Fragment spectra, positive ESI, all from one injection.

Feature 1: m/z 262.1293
high (above 40% of base peak) | 118.0869 [C5H12NO2+]
mid (10-40%) | 72.0816 [C4H10N+]; 84.0816 [C5H10N+]; 107.0498 [C7H7O+]; 110.0719; 146.0929; 156.0773; 216.1237 [C10H18NO4+]; 244.1188 [C11H18NO5+]; 262.1295 [C11H20NO6+ precursor]
Result: Composition C11H20NO6+; not identified further. Likely class: Carboxylic acids and derivatives. Retention 41 s.

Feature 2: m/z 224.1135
high (above 40% of base peak) | 74.0610 [C3H8NO+]; 86.0609 [C4H8NO+]; 188.0924 [C8H14NO4+]; 206.1030 [C8H16NO5+]
mid (10-40%) | 97.0290 [C5H5O2+]; 158.0814 [C7H12NO3+]; 207.1063; 224.1132 [C8H18NO6+ precursor]
low (below 10%) | 62.0608 [C2H8NO+]; 128.0710 [C6H10NO2+]
Result: C8H18NO6+; most likely C8H17NO6 as [M+H]+. No structure assigned. Likely class: Organooxygen compounds. Retention 37 s.
Possible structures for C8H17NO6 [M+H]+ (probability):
- 0.12 O=CC(NCCO)C(O)C(O)C(O)CO (in silico)
- 0.07 3-(2-hydroxyethylamino)-6-(hydroxymethyl)oxane-2,4,5-triol, OCCNC1C(O)OC(CO)C(O)C1O
- 0.04 OCCNCC1OC(O)(CO)C(O)C1O
- 0.77 not listed

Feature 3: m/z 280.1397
high (above 40% of base peak) | 216.1238 [C10H18NO4+]; 262.1294 [C11H20NO6+]
mid (10-40%) | 72.0816 [C4H10N+]; 84.0816 [C5H10N+]; 107.0499 [C7H7O+]; 118.0869 [C5H12NO2+]; 130.0869 [C6H12NO2+]; 198.1131 [C10H16NO3+]; 244.1187 [C11H18NO5+]; 263.1327
Result: C11H22NO7+; most likely C11H21NO7 as [M+H]+. No structure assigned. Likely class: Carboxylic acids and derivatives. Retention 40 s.
Possible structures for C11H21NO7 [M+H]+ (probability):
- 0.15 N-(1-Deoxy-1-fructosyl)valine, CC(C)C(NCC1(O)OC(CO)C(O)C1O)C(=O)O
- 0.08 CC(C)C(NCC(=O)C(O)C(O)C(O)CO)C(=O)O
- 0.07 N-(1-deoxy-fructopyranos-1-yl)-valine betaine, CC(C)C(NCC1(O)OCC(O)C(O)C1O)C(=O)O
- 0.70 not listed

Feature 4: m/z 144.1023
high (above 40% of base peak) | 98.0972 [C6H12N+]; 144.1024 [C7H14NO2+ precursor]
mid (10-40%) | 84.0816 [C5H10N+]; 86.0972 [C5H12N+]; 99.1004
low (below 10%) | 85.0293; 128.1076
Result: Composition C7H14NO2+; not identified further. May be an in-source fragment. Retention 40 s.

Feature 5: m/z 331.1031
high (above 40% of base peak) | 173.0452 [C7H9O5+]; 331.1034 [C14H19O9+ precursor]
mid (10-40%) | 55.0189 [C3H3O+]; 69.0344 [C4H5O+]; 81.0344 [C5H5O+]; 85.0292 [C4H5O2+]; 127.0396 [C6H7O3+]
low (below 10%) | 97.0292 [C5H5O2+]; 99.0448 [C5H7O2+]; 174.0486
Result: Tentative composition C14H19O9+. Retention 32 s.

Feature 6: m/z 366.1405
high (above 40% of base peak) | 85.0292 [C4H5O2+]; 127.0397 [C6H7O3+]; 138.0557 [C7H8NO2+]; 187.0608 [C8H11O5+]; 205.0714 [C8H13O6+]
mid (10-40%) | 69.0343 [C4H5O+]; 81.0342 [C5H5O+]; 97.0289 [C5H5O2+]; 109.0289 [C6H5O2+]; 204.0879 [C8H14NO5+]
Result: Composition C14H24NO10+; not identified further. Retention 27 s.

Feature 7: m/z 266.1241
high (above 40% of base peak) | 248.1137 [C10H18NO6+]
mid (10-40%) | 86.0608 [C4H8NO+]; 87.0448 [C4H7O2+]; 97.0292 [C5H5O2+]; 98.0608 [C5H8NO+]; 104.1077 [C5H14NO+]; 116.0713 [C5H10NO2+]; 230.1031 [C10H16NO5+]; 249.1169; 266.1245 [C10H20NO7+ precursor]
Result: Composition C10H20NO7+; not identified further. Likely class: Carboxylic acids and derivatives. Retention 39 s.

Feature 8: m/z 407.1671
high (above 40% of base peak) | 126.0556 [C6H8NO2+]; 138.0555 [C7H8NO2+]; 204.0872 [C8H14NO5+]
mid (10-40%) | 84.0451 [C4H6NO+]; 144.0659 [C6H10NO3+]; 168.0662 [C8H10NO3+]; 186.0770 [C8H12NO4+]; 407.1664 [C16H27N2O10+ precursor]
low (below 10%) | 139.0591; 246.0987 [C10H16NO6+]
Result: Composition C16H27N2O10+; not identified further. Likely class: Organooxygen compounds. Retention 27 s.

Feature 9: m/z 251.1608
high (above 40% of base peak) | 72.0816 [C4H10N+]; 251.1609 [C10H23N2O5+ precursor]
mid (10-40%) | 198.1131 [C10H16NO3+]; 215.1397 [C10H19N2O3+]; 216.1239 [C10H18NO4+]
low (below 10%) | 70.0660 [C4H8N+]; 73.0849; 84.0816 [C5H10N+]; 233.1504 [C10H21N2O4+]; 234.1343 [C10H20NO5+]
Result: C10H23N2O5+; most likely C10H22N2O5 as [M+H]+. No structure assigned. Likely class: Organooxygen compounds. Retention 35 s.
Possible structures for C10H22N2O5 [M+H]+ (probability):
- 0.05 NCCCCNCC(=O)C(O)C(O)C(O)CO (in silico)
- 0.04 NCCCCNC1C(O)OC(CO)C(O)C1O (in silico)
- 0.04 NCCCCNCC1(O)OC(CO)C(O)C1O (in silico)
- 0.03 NCCCCNC(C=O)C(O)C(O)C(O)CO (in silico)
- 0.84 not listed

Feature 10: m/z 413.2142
high (above 40% of base peak) | 216.1238 [C10H18NO4+]; 413.2146 [C16H33N2O10+ precursor]
mid (10-40%) | 72.0816 [C4H10N+]; 84.0816 [C5H10N+]; 114.0920 [C6H12NO+]; 198.1131 [C10H16NO3+]; 217.1272; 234.1343 [C10H20NO5+]
low (below 10%) | 144.1024 [C7H14NO2+]; 395.2055 [C16H31N2O9+]
Result: C16H33N2O10+; most likely C16H32N2O10 as [M+H]+. No structure assigned. Likely class: Organooxygen compounds. Retention 35 s.

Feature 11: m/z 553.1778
high (above 40% of base peak) | 81.0343 [C5H5O+]; 85.0292 [C4H5O2+]; 109.0291 [C6H5O2+]; 127.0397 [C6H7O3+]; 187.0609 [C8H11O5+]
mid (10-40%) | 69.0344 [C4H5O+]; 97.0292 [C5H5O2+]; 99.0448 [C5H7O2+]; 205.0715 [C8H13O6+]; 553.1766 [C22H33O16+ precursor]
Result: Composition C22H33O16+; not identified further. Retention 29 s.

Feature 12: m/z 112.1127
high (above 40% of base peak) | 112.1128 [C7H14N+ precursor]
mid (10-40%) | 84.0816 [C5H10N+]
low (below 10%) | 55.0552; 70.0660 [C4H8N+]; 71.9528; 72.0816 [C4H10N+]; 85.0849; 95.0500; 95.0611
Result: Composition C7H14N+; not identified further. May be an in-source fragment. Retention 32 s.

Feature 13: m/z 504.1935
high (above 40% of base peak) | 85.0292 [C4H5O2+]; 127.0395 [C6H7O3+]; 145.0500 [C6H9O4+]
mid (10-40%) | 69.0343 [C4H5O+]; 97.0292 [C5H5O2+]; 163.0605 [C6H11O5+]; 289.0926; 325.1140 [C12H21O10+]
low (below 10%) | 99.0448 [C5H7O2+]; 271.0815
Result: C18H34NO15+; most likely C18H30O15 as [M+NH4]+. No structure assigned. Likely class: Organooxygen compounds. Retention 24 s.

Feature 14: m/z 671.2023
high (above 40% of base peak) | 347.0959 [C12H20NaO10+]; 671.2027 [C24H40NaO20+ precursor]
mid (10-40%) | 185.0431 [C6H10NaO5+]; 509.1496 [C18H30NaO15+]
low (below 10%) | 348.0988; 510.1517
Result: Composition C24H40NaO20+; not identified further. Retention 24 s.

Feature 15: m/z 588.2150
high (above 40% of base peak) | 109.0291 [C6H5O2+]; 127.0396 [C6H7O3+]; 187.0608 [C8H11O5+]; 205.0714 [C8H13O6+]
mid (10-40%) | 69.0345 [C4H5O+]; 81.0342 [C5H5O+]; 85.0292 [C4H5O2+]; 97.0292 [C5H5O2+]; 145.0500 [C6H9O4+]; 247.0821 [C10H15O7+]
Result: C22H38NO17+; most likely C22H34O17 as [M+NH4]+. No structure assigned. Retention 31 s.

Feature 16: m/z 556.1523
high (above 40% of base peak) | 84.0452 [C4H6NO+]; 126.0556 [C6H8NO2+]; 138.0555 [C7H8NO2+]; 144.0661 [C6H10NO3+]; 186.0768 [C8H12NO4+]; 204.0874 [C8H14NO5+]; 556.1529 [C20H30NO17+ precursor]
mid (10-40%) | 96.0452 [C5H6NO+]; 98.0608 [C5H8NO+]; 141.0188 [C6H5O4+]
Result: Composition C20H30NO17+; not identified further. Likely class: Organooxygen compounds. Retention 25 s.

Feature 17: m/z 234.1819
high (above 40% of base peak) | 72.0817 [C4H10N+]; 146.0817 [C6H12NO3+]; 234.1820 [C10H24N3O3+ precursor]
mid (10-40%) | 84.9605; 216.1239; 217.1554 [C10H21N2O3+]
low (below 10%) | 73.0850; 84.0816 [C5H10N+]; 163.1083 [C6H15N2O3+]; 218.1589
Result: C10H24N3O3+; most likely C10H23N3O3 as [M+H]+. No structure assigned. Retention 36 s.
Possible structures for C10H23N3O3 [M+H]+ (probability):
- 0.17 NCCCCNCCCNC(=O)C(O)CO (in silico)
- 0.05 NCCCNCCCCNC(=O)C(O)CO (in silico)
- 0.78 not listed

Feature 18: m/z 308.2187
high (above 40% of base peak) | 84.0816 [C5H10N+]; 112.1128 [C7H14N+]; 308.2191 [C13H30N3O5+ precursor]
mid (10-40%) | 72.0817 [C4H10N+]; 129.1393 [C7H17N2+]; 216.1238 [C10H18NO4+]; 234.1345 [C10H20NO5+]
low (below 10%) | 58.0661 [C3H8N+]; 98.0973 [C6H12N+]; 198.1131 [C10H16NO3+]
Result: C13H30N3O5+; most likely C13H29N3O5 as [M+H]+. No structure assigned. Likely class: Organooxygen compounds. Retention 32 s.

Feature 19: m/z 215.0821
high (above 40% of base peak) | 81.0343 [C5H5O+]; 215.0825 [C12H11N2O2+ precursor]
mid (10-40%) | 80.0503 [C5H6N+]; 137.0716; 138.0554 [C7H8NO2+]; 187.0881 [C11H11N2O+]; 188.0715 [C11H10NO2+]
low (below 10%) | 98.9850; 186.0798 [C11H10N2O+•]; 198.1498
Result: Composition C12H11N2O2+; not identified further. Retention 6 s.

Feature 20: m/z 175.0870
high (above 40% of base peak) | 80.0503 [C5H6N+]; 175.0874 [C10H11N2O+ precursor]
mid (10-40%) | 68.0504 [C4H6N+]; 74.0609; 81.0343 [C5H5O+]; 98.9849; 108.0450 [C6H6NO+]; 126.0556; 148.0761 [C9H10NO+]; 158.0817
Result: Composition C10H11N2O+; not identified further. Retention 8 s.

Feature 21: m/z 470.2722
high (above 40% of base peak) | 84.0816 [C5H10N+]; 470.2728 [C19H40N3O10+ precursor]
mid (10-40%) | 72.0817 [C4H10N+]; 98.0972 [C6H12N+]; 112.1128 [C7H14N+]; 198.1134 [C10H16NO3+]; 216.1239 [C10H18NO4+]; 232.1189 [C10H18NO5+]; 234.1347 [C10H20NO5+]
low (below 10%) | 129.1394 [C7H17N2+]
Result: C19H40N3O10+; most likely C19H39N3O10 as [M+H]+. No structure assigned. Likely class: Organooxygen compounds. Retention 32 s.
Possible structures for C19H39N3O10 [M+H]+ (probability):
- 0.11 O=C(CNCCCCNCCCNCC(=O)C(O)C(O)C(O)CO)C(O)C(O)C(O)CO
- 0.03 NCCCNCCCCNCC(=O)C(O)C(OC1OC(CO)C(O)C(O)C1O)C(O)CO (in silico)
- 0.86 not listed

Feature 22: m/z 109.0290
high (above 40% of base peak) | 81.0343 [C5H5O+]; 109.0292 [C6H5O2+ precursor]
mid (10-40%) | 53.0396 [C4H5+]
low (below 10%) | 82.0377; 82.0660
Result: Composition C6H5O2+; not identified further. Retention 31 s.
Possible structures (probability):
- 0.07 5-Hydroxymethyl-2-furancarboxaldehyde, O=Cc1ccc(CO)o1 as [M+H-H2O]+
- 0.06 1,4-benzoquinone, O=C1C=CC(=O)C=C1 as [M+H]+
- 0.03 O=CC1=CC=C1C=O as [M+H]+ (in silico)
- 0.84 not listed

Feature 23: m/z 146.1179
high (above 40% of base peak) | 87.0449 [C4H7O2+]
mid (10-40%) | 72.0817 [C4H10N+]; 82.0660 [C5H8N+]; 100.0765 [C5H10NO+]; 128.0713; 146.1181 [C7H16NO2+ precursor]
low (below 10%) | 81.0344; 83.0500 [C5H7O+]; 88.0482; 111.0448
Result: Composition C7H16NO2+; not identified further. Retention 39 s.

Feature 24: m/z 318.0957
high (above 40% of base peak) | 130.0870 [C6H12NO2+]; 318.0960 [C11H21KNO7+ precursor]
mid (10-40%) | 70.0660 [C4H8N+]; 84.0816 [C5H10N+]; 95.0612; 190.0960
low (below 10%) | 110.0719; 118.0867 [C5H12NO2+]; 238.1203; 300.1194
Result: C11H21KNO7+; most likely C11H21NO7 as [M+K]+. No structure assigned. Likely class: Carboxylic acids and derivatives. Another ion of the same compound would help confirm this. Retention 41 s.

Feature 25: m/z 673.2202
high (above 40% of base peak) | 85.0292 [C4H5O2+]; 127.0396 [C6H7O3+]; 187.0608 [C8H11O5+]
mid (10-40%) | 69.0344 [C4H5O+]; 81.0343 [C5H5O+]; 97.0291 [C5H5O2+]; 109.0291 [C6H5O2+]; 145.0499 [C6H9O4+]; 271.0826 [C12H15O7+]; 349.1141 [C14H21O10+]
Result: C26H41O20+; most likely C26H40O20 as [M+H]+. No structure assigned. Retention 29 s.

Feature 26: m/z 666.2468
high (above 40% of base peak) | 85.0292 [C4H5O2+]; 127.0395 [C6H7O3+]; 145.0500 [C6H9O4+]; 163.0605 [C6H11O5+]; 325.1140 [C12H21O10+]
mid (10-40%) | 69.0344 [C4H5O+]; 97.0293 [C5H5O2+]; 326.1180
low (below 10%) | 91.0397 [C3H7O3+]; 109.0290 [C6H5O2+]
Result: Composition C24H44NO20+; not identified further. Likely class: Organooxygen compounds. Retention 25 s.

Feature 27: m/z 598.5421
high (above 40% of base peak) | 313.2752 [C19H37O3+]; 325.2753 [C20H37O3+]; 563.5051 [C36H67O4+]
mid (10-40%) | 57.0707 [C4H9+]; 69.0708 [C5H9+]; 71.0862 [C5H11+]; 81.0706 [C6H9+]; 83.0864 [C6H11+]; 95.0864 [C7H11+]; 564.5083
Result: Level 3: DG 16:0_17:1 | C36H68O5 | [M+NH4]+. Double-bond positions are not determined. Retention 22 s.

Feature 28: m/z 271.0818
high (above 40% of base peak) | 69.0344 [C4H5O+]; 81.0344 [C5H5O+]; 85.0292 [C4H5O2+]; 97.0293 [C5H5O2+]; 99.0447 [C5H7O2+]; 109.0293 [C6H5O2+]; 127.0396 [C6H7O3+]; 271.0826 [C12H15O7+ precursor]
mid (10-40%) | 111.0445 [C6H7O2+]; 163.0400 [C9H7O3+]
Result: Composition C12H15O7+; not identified further. Possibly an in-source product of scan 25. Retention 30 s.

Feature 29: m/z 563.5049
high (above 40% of base peak) | 563.5053 [C36H67O4+ precursor]
mid (10-40%) | 57.0708 [C4H9+]; 67.0551 [C5H7+]; 69.0708 [C5H9+]; 71.0864 [C5H11+]; 81.0707 [C6H9+]; 83.0863 [C6H11+]; 95.0863 [C7H11+]; 109.1019 [C8H13+]
low (below 10%) | 97.1019 [C7H13+]
Result: Composition C36H67O4+; not identified further. Likely class: Glycerolipids. Co-elutes with scan 27, which gives this ion as a fragment: possibly formed in the source. Retention 22 s.

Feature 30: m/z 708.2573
high (above 40% of base peak) | 85.0292 [C4H5O2+]; 127.0396 [C6H7O3+]; 187.0608 [C8H11O5+]; 205.0714 [C8H13O6+]
mid (10-40%) | 69.0344 [C4H5O+]; 97.0292 [C5H5O2+]; 109.0291 [C6H5O2+]; 145.0500 [C6H9O4+]; 163.0606 [C6H11O5+]; 349.1140 [C14H21O10+]
Result: C26H46NO21+; most likely C26H42O21 as [M+NH4]+. No structure assigned. Likely class: Organooxygen compounds. Retention 29 s.

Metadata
Species: Cyrtopodium glutiniferum
Mass spectrometer: Q Exactive Plus
Preparation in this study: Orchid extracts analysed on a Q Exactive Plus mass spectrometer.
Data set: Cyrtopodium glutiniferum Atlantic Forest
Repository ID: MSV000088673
